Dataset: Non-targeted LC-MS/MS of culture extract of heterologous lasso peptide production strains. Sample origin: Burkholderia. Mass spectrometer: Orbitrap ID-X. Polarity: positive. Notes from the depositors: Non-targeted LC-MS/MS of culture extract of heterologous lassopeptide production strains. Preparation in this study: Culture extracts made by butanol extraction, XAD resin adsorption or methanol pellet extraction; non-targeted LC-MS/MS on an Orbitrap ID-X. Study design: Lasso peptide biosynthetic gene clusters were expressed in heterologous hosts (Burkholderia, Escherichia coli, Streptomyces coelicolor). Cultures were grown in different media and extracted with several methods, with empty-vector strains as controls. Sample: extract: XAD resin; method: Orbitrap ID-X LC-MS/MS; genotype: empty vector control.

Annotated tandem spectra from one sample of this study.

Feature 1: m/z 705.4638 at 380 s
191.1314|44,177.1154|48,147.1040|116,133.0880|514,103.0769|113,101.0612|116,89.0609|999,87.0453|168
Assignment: Not annotated.

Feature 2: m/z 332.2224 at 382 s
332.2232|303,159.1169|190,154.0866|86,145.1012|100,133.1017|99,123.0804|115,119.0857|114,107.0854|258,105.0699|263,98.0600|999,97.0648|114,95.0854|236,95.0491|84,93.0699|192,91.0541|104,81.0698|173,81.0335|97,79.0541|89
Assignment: Ion formula C20H30NO3+; adduct and structure open. Estimated probability 1.00.
Peak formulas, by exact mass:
  332.2232 precursor
  159.1169 C12H15+ loss of C8H15NO3
  154.0866 C8H12NO2+ loss of C12H18O
  145.1012 C11H13+ loss of C9H17NO3
  123.0804 C8H11O+
  119.0857 C9H11+
  107.0854 C8H11+
  105.0699 C8H9+
  98.0600 C5H8NO+
  97.0648 C6H9O+
  95.0854 C7H11+
  95.0491 C6H7O+
  93.0699 C7H9+
  91.0541 C7H7+
  81.0698 C6H9+
  81.0335 C5H5O+
  79.0541 C6H7+

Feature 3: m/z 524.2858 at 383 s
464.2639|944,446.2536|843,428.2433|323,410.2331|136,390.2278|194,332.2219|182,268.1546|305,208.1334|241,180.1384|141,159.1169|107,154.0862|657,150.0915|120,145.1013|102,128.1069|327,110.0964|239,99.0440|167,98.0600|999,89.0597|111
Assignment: C27H42NO9+; most likely C27H41NO9 as [M+H]+. No structure assigned. Estimated probability 0.89.
Structure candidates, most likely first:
  CC(=O)OC(C)C=CC(=O)NC1CC(C)C(CC=C(C)C=CC2OC(C)(O)C(O)C3(CO3)C2O)OC1C as [M+H]+ (18%)
  CC(=O)OC(C)C=CC(=O)NC1CC(C)C(CC=C(C)C=CC2OC(C)(O)C(O)C(O)(CO)C2O)OC1C as [M+H-H2O]+ (9%)
  not listed (73%)
Peak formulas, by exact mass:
  464.2639 C25H38NO7+ loss of C2H4O2
  446.2536 C25H36NO6+ loss of C2H6O3
  428.2433 C25H34NO5+ loss of C2H8O4
  410.2331 C25H32NO4+ loss of C2H10O5
  390.2278 C22H32NO5+ loss of C5H10O4
  332.2219 C20H30NO3+ loss of C7H12O6
  268.1546 C14H22NO4+
  208.1334 C12H18NO2+
  180.1384 C11H18NO+
  159.1169 C12H15+
  154.0862 C8H12NO2+
  150.0915 C9H12NO+
  145.1013 C11H13+
  128.1069 C7H14NO+
  110.0964 C7H12N+
  99.0440 C5H7O2+
  98.0600 C5H8NO+
  89.0597 C4H9O2+

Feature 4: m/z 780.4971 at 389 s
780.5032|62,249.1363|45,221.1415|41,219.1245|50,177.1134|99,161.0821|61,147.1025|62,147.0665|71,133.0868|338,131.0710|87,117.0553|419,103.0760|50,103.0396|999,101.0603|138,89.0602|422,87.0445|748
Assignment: C35H74NO17+; most likely C35H70O17 as [M+NH4]+. No structure assigned. Estimated probability 0.96.
Structure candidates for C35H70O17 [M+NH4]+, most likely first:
  COCCOCCOCCOCCOCCOCCOCCOCCOCCOCCOCCOCCOCCOCCOCC(=O)OC(C)(C)C (34%)
  CC(C)(C)OC(=O)CCOCCOCCOCCOCCOCCOCCOCCOCCOCCOCCOCCOCCOCCOCCO (4%)
  not listed (62%)
Peak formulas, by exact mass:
  780.5032 precursor
  147.1025 C7H15O3+
  131.0710 C6H11O3+
  117.0553 C5H9O3+
  103.0760 C5H11O2+
  103.0396 C4H7O3+
  101.0603 C5H9O2+
  89.0602 C4H9O2+
  87.0445 C4H7O2+

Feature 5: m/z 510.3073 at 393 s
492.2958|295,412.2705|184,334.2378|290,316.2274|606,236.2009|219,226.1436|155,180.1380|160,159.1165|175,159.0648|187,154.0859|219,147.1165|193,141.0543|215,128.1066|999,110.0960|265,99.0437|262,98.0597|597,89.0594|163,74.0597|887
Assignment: Ion formula C27H44NO8+; adduct and structure open. Estimated probability 1.00.
Peak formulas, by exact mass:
  492.2958 C27H42NO7+ loss of H2O
  412.2705 C22H38NO6+ loss of C5H6O2
  334.2378 C20H32NO3+ loss of C7H12O5
  316.2274 C20H30NO2+ loss of C7H14O6
  236.2009 C15H26NO+
  226.1436 C12H20NO3+
  180.1380 C11H18NO+
  159.1165 C12H15+
  159.0648 C7H11O4+
  154.0859 C8H12NO2+
  147.1165 C11H15+
  141.0543 C7H9O3+
  128.1066 C7H14NO+
  110.0960 C7H12N+
  99.0437 C5H7O2+
  98.0597 C5H8NO+
  74.0597 C3H8NO+

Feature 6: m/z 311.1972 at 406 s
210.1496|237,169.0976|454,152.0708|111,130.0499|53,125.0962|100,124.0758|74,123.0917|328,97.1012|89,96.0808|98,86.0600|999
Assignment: Ion formula probably C16H27N2O4+. Estimated probability 0.82.
Peak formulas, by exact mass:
  210.1496 C12H20NO2+ loss of C4H7NO2
  169.0976 C8H13N2O2+ loss of C8H14O2
  152.0708 C8H10NO2+ loss of C8H17NO2
  130.0499 C5H8NO3+ loss of C11H19NO
  124.0758 C7H10NO+ loss of C9H17NO3
  123.0917 C7H11N2+ loss of C9H16O4
  97.1012 C7H13+
  96.0808 C6H10N+
  86.0600 C4H8NO+

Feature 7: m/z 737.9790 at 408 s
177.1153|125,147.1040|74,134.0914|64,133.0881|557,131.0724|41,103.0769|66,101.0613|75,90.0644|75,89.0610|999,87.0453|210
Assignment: Unassigned.

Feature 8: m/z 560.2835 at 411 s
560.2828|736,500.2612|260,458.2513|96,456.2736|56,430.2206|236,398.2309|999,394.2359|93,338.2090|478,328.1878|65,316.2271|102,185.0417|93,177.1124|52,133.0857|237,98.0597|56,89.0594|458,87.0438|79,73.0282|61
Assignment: C28H43NNaO9+; most likely C28H43NO9 as [M+Na]+. No structure assigned. Estimated probability 0.98.
Structure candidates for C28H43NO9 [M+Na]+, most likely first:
  CC(=O)OC(C)C=CC(=O)NC1CC(C)C(CC=C(C)C=CC2CC(O)(CO)CC(CC(=O)O)O2)OC1C (in silico) (12%)
  CC(=O)OC(C)C=CC(=O)NC1CC(C)C(CC=C(C)C=CC2CC(C)(O)CC(O)(CC(=O)O)O2)OC1C (9%)
  COC(=O)CC1CC(O)C(O)C(C=CC(C)=CCC2OC(C)C(NC(=O)C=CC(C)OC(C)=O)CC2C)O1 (3%)
  not listed (76%)
Peak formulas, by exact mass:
  560.2828 precursor
  500.2612 C26H39NNaO7+ loss of C2H4O2
  458.2513 C24H37NNaO6+ loss of C4H6O3
  430.2206 C22H33NNaO6+ loss of C6H10O3
  398.2309 C22H33NNaO4+ loss of C6H10O5
  394.2359 C23H33NNaO3+ loss of C5H10O6
  338.2090 C20H29NNaO2+
  328.1878 C18H27NNaO3+
  316.2271 C20H30NO2+
  185.0417 C6H10NaO5+
  177.1124 C8H17O4+
  98.0597 C5H8NO+
  89.0594 C4H9O2+
  87.0438 C4H7O2+
  73.0282 C3H5O2+

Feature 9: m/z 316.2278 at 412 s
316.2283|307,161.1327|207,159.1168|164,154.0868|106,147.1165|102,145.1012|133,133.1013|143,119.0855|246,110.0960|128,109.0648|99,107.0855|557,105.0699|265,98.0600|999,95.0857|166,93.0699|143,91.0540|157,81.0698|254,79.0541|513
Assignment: Ion formula C20H30NO2+; adduct and structure open. Estimated probability 1.00.
Peak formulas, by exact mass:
  316.2283 precursor
  161.1327 C12H17+ loss of C8H13NO2
  159.1168 C12H15+ loss of C8H15NO2
  154.0868 C8H12NO2+ loss of C12H18
  147.1165 C11H15+ loss of C9H15NO2
  145.1012 C11H13+ loss of C9H17NO2
  119.0855 C9H11+ loss of C11H19NO2
  110.0960 C7H12N+
  109.0648 C7H9O+
  107.0855 C8H11+
  105.0699 C8H9+
  98.0600 C5H8NO+
  95.0857 C7H11+
  93.0699 C7H9+
  91.0540 C7H7+
  81.0698 C6H9+
  79.0541 C6H7+

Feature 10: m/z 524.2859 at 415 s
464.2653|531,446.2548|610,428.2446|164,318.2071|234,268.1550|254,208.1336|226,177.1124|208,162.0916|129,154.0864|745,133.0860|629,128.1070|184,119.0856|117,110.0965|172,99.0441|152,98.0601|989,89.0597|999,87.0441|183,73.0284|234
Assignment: C27H42NO9+; most likely C27H41NO9 as [M+H]+. No structure assigned. Estimated probability 0.86.
Structure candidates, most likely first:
  CC(=O)OC(C)C=CC(=O)NC1CC(C)C(CC=C(C)C=CC2OC(C)(O)C(O)C3(CO3)C2O)OC1C as [M+H]+ (18%)
  CC(=O)OC(C)C=CC(=O)NC1CC(C)C(CC=C(C)C=CC2OC(C)(O)C(O)C(O)(CO)C2O)OC1C as [M+H-H2O]+ (9%)
  not listed (73%)
Peak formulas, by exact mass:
  464.2653 C25H38NO7+ loss of C2H4O2
  446.2548 C25H36NO6+ loss of C2H6O3
  428.2446 C25H34NO5+ loss of C2H8O4
  318.2071 C19H28NO3+
  268.1550 C14H22NO4+
  208.1336 C12H18NO2+
  177.1124 C8H17O4+
  162.0916 C10H12NO+
  154.0864 C8H12NO2+
  128.1070 C7H14NO+
  119.0856 C9H11+
  110.0965 C7H12N+
  99.0441 C5H7O2+
  98.0601 C5H8NO+
  89.0597 C4H9O2+
  87.0441 C4H7O2+
  73.0284 C3H5O2+

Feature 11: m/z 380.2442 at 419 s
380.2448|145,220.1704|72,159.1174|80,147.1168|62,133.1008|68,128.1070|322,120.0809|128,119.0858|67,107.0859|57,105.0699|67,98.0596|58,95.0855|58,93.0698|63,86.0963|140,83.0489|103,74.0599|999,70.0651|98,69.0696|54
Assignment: Ion formula C21H34NO5+; adduct and structure open. Estimated probability 1.00.
Peak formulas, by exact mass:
  380.2448 precursor
  220.1704 C14H22NO+ loss of C7H12O4
  159.1174 C12H15+
  147.1168 C11H15+
  128.1070 C7H14NO+
  120.0809 C8H10N+
  119.0858 C9H11+
  107.0859 C8H11+
  105.0699 C8H9+
  98.0596 C5H8NO+
  95.0855 C7H11+
  93.0698 C7H9+
  86.0963 C5H12N+
  83.0489 C5H7O+
  74.0599 C3H8NO+
  70.0651 C4H8N+
  69.0696 C5H9+

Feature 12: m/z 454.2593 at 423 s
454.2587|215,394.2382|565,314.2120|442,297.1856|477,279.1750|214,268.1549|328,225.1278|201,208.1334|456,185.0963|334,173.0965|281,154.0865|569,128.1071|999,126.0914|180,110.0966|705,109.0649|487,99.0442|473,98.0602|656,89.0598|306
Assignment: Ion formula C27H36NO5+; adduct and structure open. Estimated probability 0.99.
Peak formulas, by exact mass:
  454.2587 precursor
  394.2382 C25H32NO3+ loss of C2H4O2
  314.2120 C20H28NO2+ loss of C7H8O3
  297.1856 C20H25O2+ loss of C7H11NO3
  279.1750 C20H23O+ loss of C7H13NO4
  268.1549 C14H22NO4+ loss of C13H14O
  225.1278 C16H17O+
  208.1334 C12H18NO2+
  185.0963 C13H13O+
  173.0965 C12H13O+
  154.0865 C8H12NO2+
  128.1071 C7H14NO+
  126.0914 C7H12NO+
  110.0966 C7H12N+
  109.0649 C7H9O+
  99.0442 C5H7O2+
  98.0602 C5H8NO+

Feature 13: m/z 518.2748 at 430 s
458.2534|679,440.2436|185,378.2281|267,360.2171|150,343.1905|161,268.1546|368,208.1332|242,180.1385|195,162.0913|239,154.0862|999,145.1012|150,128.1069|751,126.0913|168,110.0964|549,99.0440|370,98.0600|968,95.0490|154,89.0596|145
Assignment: Ion formula C28H40NO8+; adduct and structure open. Estimated probability 1.00.
Peak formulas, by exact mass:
  458.2534 C26H36NO6+ loss of C2H4O2
  440.2436 C26H34NO5+ loss of C2H6O3
  378.2281 C21H32NO5+ loss of C7H8O3
  360.2171 C21H30NO4+ loss of C7H10O4
  343.1905 C21H27O4+ loss of C7H13NO4
  268.1546 C14H22NO4+
  208.1332 C12H18NO2+
  180.1385 C11H18NO+
  162.0913 C10H12NO+
  154.0862 C8H12NO2+
  145.1012 C11H13+
  128.1069 C7H14NO+
  126.0913 C7H12NO+
  110.0964 C7H12N+
  99.0440 C5H7O2+
  98.0600 C5H8NO+
  95.0490 C6H7O+

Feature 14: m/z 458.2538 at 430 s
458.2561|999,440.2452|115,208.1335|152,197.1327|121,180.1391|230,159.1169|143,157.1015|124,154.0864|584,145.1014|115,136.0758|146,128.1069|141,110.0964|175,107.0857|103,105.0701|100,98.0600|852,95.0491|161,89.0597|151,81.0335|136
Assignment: Ion formula C26H36NO6+; adduct and structure open. May be an in-source fragment. Estimated probability 0.91.
Peak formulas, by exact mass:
  458.2561 precursor
  208.1335 C12H18NO2+
  197.1327 C15H17+
  180.1391 C11H18NO+
  159.1169 C12H15+
  157.1015 C12H13+
  154.0864 C8H12NO2+
  145.1014 C11H13+
  136.0758 C8H10NO+
  128.1069 C7H14NO+
  110.0964 C7H12N+
  107.0857 C8H11+
  105.0701 C8H9+
  98.0600 C5H8NO+
  95.0491 C6H7O+
  81.0335 C5H5O+

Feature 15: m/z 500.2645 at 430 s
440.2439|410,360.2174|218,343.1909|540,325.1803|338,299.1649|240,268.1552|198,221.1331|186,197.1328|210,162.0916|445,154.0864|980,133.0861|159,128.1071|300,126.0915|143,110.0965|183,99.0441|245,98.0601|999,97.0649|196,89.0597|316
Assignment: Ion formula C28H38NO7+; adduct and structure open. Estimated probability 0.95.
Peak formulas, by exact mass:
  440.2439 C26H34NO5+ loss of C2H4O2
  360.2174 C21H30NO4+ loss of C7H8O3
  343.1909 C21H27O4+ loss of C7H11NO3
  325.1803 C21H25O3+ loss of C7H13NO4
  299.1649 C19H23O3+
  268.1552 C14H22NO4+
  221.1331 C17H17+
  197.1328 C15H17+
  162.0916 C10H12NO+
  154.0864 C8H12NO2+
  128.1071 C7H14NO+
  126.0915 C7H12NO+
  110.0965 C7H12N+
  99.0441 C5H7O2+
  98.0601 C5H8NO+
  97.0649 C6H9O+

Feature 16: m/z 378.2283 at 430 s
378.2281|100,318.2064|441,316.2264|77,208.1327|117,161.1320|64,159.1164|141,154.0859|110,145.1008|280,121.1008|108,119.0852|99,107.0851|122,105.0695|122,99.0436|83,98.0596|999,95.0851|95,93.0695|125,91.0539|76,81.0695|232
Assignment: Ion formula C21H32NO5+; adduct and structure open. Estimated probability 0.99.
Peak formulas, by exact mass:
  378.2281 precursor
  318.2064 C19H28NO3+ loss of C2H4O2
  316.2264 C20H30NO2+ loss of CH2O3
  208.1327 C12H18NO2+ loss of C9H14O3
  161.1320 C12H17+
  159.1164 C12H15+
  154.0859 C8H12NO2+
  145.1008 C11H13+
  121.1008 C9H13+
  119.0852 C9H11+
  107.0851 C8H11+
  105.0695 C8H9+
  99.0436 C5H7O2+
  98.0596 C5H8NO+
  95.0851 C7H11+
  93.0695 C7H9+
  91.0539 C7H7+
  81.0695 C6H9+

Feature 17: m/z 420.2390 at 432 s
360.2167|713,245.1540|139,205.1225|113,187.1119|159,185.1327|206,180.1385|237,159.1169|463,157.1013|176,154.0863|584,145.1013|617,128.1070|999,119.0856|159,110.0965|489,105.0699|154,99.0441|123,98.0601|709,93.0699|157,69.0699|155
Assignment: Ion formula C23H34NO6+; adduct and structure open. Estimated probability 0.98.
Peak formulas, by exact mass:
  360.2167 C21H30NO4+ loss of C2H4O2
  245.1540 C16H21O2+ loss of C7H13NO4
  205.1225 C13H17O2+
  187.1119 C13H15O+
  185.1327 C14H17+
  180.1385 C11H18NO+
  159.1169 C12H15+
  157.1013 C12H13+
  154.0863 C8H12NO2+
  145.1013 C11H13+
  128.1070 C7H14NO+
  119.0856 C9H11+
  110.0965 C7H12N+
  105.0699 C8H9+
  99.0441 C5H7O2+
  98.0601 C5H8NO+
  93.0699 C7H9+
  69.0699 C5H9+

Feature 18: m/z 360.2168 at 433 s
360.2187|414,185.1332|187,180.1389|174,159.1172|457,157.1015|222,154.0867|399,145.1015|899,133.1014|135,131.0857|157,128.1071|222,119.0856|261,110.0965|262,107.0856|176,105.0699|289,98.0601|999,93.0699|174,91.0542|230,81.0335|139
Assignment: Ion formula probably C21H30NO4+. This ion alone may not settle the call. Estimated probability 0.83.
Peak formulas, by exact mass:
  360.2187 precursor
  185.1332 C14H17+ loss of C7H13NO4
  180.1389 C11H18NO+ loss of C10H12O3
  159.1172 C12H15+
  157.1015 C12H13+
  154.0867 C8H12NO2+
  145.1015 C11H13+
  131.0857 C10H11+
  128.1071 C7H14NO+
  119.0856 C9H11+
  110.0965 C7H12N+
  107.0856 C8H11+
  105.0699 C8H9+
  98.0601 C5H8NO+
  93.0699 C7H9+
  91.0542 C7H7+
  81.0335 C5H5O+

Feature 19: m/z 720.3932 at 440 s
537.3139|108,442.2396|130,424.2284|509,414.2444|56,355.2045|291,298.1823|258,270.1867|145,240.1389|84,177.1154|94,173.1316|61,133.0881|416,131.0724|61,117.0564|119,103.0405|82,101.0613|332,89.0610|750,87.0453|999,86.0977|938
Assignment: Unassigned.

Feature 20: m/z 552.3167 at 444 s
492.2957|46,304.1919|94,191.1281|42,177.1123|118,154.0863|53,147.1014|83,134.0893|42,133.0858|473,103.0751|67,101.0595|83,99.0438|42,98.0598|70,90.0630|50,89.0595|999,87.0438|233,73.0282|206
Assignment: Ion formula C29H46NO9+; adduct and structure open. Estimated probability 0.96.
Peak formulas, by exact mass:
  492.2957 C27H42NO7+ loss of C2H4O2
  304.1919 C18H26NO3+
  191.1281 C9H19O4+
  177.1123 C8H17O4+
  154.0863 C8H12NO2+
  147.1014 C7H15O3+
  103.0751 C5H11O2+
  101.0595 C5H9O2+
  99.0438 C5H7O2+
  98.0598 C5H8NO+
  89.0595 C4H9O2+
  87.0438 C4H7O2+
  73.0282 C3H5O2+

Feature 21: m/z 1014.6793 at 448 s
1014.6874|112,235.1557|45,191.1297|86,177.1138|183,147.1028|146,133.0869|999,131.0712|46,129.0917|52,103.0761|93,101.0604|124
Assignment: Unassigned.

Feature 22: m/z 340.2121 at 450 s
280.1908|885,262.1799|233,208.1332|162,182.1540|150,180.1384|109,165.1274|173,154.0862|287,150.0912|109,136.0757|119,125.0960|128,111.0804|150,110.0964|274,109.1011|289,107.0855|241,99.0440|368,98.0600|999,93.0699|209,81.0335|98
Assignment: C18H30NO5+; most likely C18H29NO5 as [M+H]+. No structure assigned. Estimated probability 0.85.
Peak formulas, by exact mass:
  280.1908 C16H26NO3+ loss of C2H4O2
  262.1799 C16H24NO2+ loss of C2H6O3
  208.1332 C12H18NO2+ loss of C6H12O3
  182.1540 C11H20NO+ loss of C7H10O4
  180.1384 C11H18NO+ loss of C7H12O4
  165.1274 C11H17O+ loss of C7H13NO4
  154.0862 C8H12NO2+ loss of C10H18O3
  150.0912 C9H12NO+ loss of C9H18O4
  136.0757 C8H10NO+
  125.0960 C8H13O+
  111.0804 C7H11O+
  110.0964 C7H12N+
  109.1011 C8H13+
  107.0855 C8H11+
  99.0440 C5H7O2+
  98.0600 C5H8NO+
  93.0699 C7H9+
  81.0335 C5H5O+

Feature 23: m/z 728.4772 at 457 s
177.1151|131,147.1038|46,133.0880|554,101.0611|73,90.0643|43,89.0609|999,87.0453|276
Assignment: Unknown.

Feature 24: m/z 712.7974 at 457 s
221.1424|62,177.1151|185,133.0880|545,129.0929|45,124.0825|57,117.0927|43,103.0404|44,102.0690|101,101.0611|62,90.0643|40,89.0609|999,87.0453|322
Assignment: No annotation.

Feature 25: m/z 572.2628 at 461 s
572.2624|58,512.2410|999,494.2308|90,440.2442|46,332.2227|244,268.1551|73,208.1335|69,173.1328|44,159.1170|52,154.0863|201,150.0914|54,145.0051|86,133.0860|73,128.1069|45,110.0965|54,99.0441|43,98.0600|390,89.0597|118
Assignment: C28H43ClNO9+; most likely C28H42ClNO9 as [M+H]+. No structure assigned. Estimated probability 0.93.
Structure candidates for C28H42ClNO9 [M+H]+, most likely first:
  Thailanstatin B, CC(=O)OC(C)C=CC(=O)NC1CC(C)C(CC=C(C)C=CC2OC(CC(=O)O)CC(O)(CCl)C2O)OC1C (56%)
  not listed (44%)
Peak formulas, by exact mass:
  572.2624 precursor
  512.2410 C26H39ClNO7+ loss of C2H4O2
  494.2308 C26H37ClNO6+ loss of C2H6O3
  440.2442 C26H34NO5+ loss of C2H9ClO4
  332.2227 C20H30NO3+
  268.1551 C14H22NO4+
  208.1335 C12H18NO2+
  173.1328 C13H17+
  159.1170 C12H15+
  154.0863 C8H12NO2+
  150.0914 C9H12NO+
  145.0051 C6H6ClO2+
  128.1069 C7H14NO+
  110.0965 C7H12N+
  99.0441 C5H7O2+
  98.0600 C5H8NO+
  89.0597 C4H9O2+

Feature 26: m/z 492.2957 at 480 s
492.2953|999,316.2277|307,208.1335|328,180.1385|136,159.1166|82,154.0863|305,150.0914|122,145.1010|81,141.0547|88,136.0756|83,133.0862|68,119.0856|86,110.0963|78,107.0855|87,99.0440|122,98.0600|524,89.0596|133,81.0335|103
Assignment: Ion formula C27H42NO7+; adduct and structure open. Estimated probability 1.00.
Peak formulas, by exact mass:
  492.2953 precursor
  316.2277 C20H30NO2+ loss of C7H12O5
  208.1335 C12H18NO2+
  180.1385 C11H18NO+
  159.1166 C12H15+
  154.0863 C8H12NO2+
  150.0914 C9H12NO+
  145.1010 C11H13+
  141.0547 C7H9O3+
  136.0756 C8H10NO+
  119.0856 C9H11+
  110.0963 C7H12N+
  107.0855 C8H11+
  99.0440 C5H7O2+
  98.0600 C5H8NO+
  81.0335 C5H5O+

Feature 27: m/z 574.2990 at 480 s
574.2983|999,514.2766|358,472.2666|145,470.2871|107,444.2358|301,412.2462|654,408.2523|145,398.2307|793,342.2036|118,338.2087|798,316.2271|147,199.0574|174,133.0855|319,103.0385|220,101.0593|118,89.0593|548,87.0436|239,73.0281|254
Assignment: C29H45NNaO9+; most likely C29H45NO9 as [M+Na]+. No structure assigned. Estimated probability 0.96.
Peak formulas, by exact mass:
  574.2983 precursor
  514.2766 C27H41NNaO7+ loss of C2H4O2
  472.2666 C25H39NNaO6+ loss of C4H6O3
  470.2871 C26H41NNaO5+ loss of C3H4O4
  444.2358 C23H35NNaO6+ loss of C6H10O3
  412.2462 C23H35NNaO4+ loss of C6H10O5
  398.2307 C22H33NNaO4+ loss of C7H12O5
  342.2036 C19H29NNaO3+
  338.2087 C20H29NNaO2+
  316.2271 C20H30NO2+
  199.0574 C7H12NaO5+
  103.0385 C4H7O3+
  101.0593 C5H9O2+
  89.0593 C4H9O2+
  87.0436 C4H7O2+
  73.0281 C3H5O2+

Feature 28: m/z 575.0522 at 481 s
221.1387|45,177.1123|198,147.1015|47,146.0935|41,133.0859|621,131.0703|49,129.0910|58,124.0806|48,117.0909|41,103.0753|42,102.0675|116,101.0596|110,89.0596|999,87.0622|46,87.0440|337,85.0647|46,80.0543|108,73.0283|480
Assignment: Level 4: C21H19O19+.
Peak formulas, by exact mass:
  131.0703 C6H11O3+
  103.0753 C5H11O2+
  101.0596 C5H9O2+
  89.0596 C4H9O2+
  87.0440 C4H7O2+
  85.0647 C5H9O+
  73.0283 C3H5O2+

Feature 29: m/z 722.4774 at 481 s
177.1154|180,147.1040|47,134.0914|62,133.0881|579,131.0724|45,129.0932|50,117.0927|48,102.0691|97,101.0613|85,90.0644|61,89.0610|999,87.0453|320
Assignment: No confident match or formula.
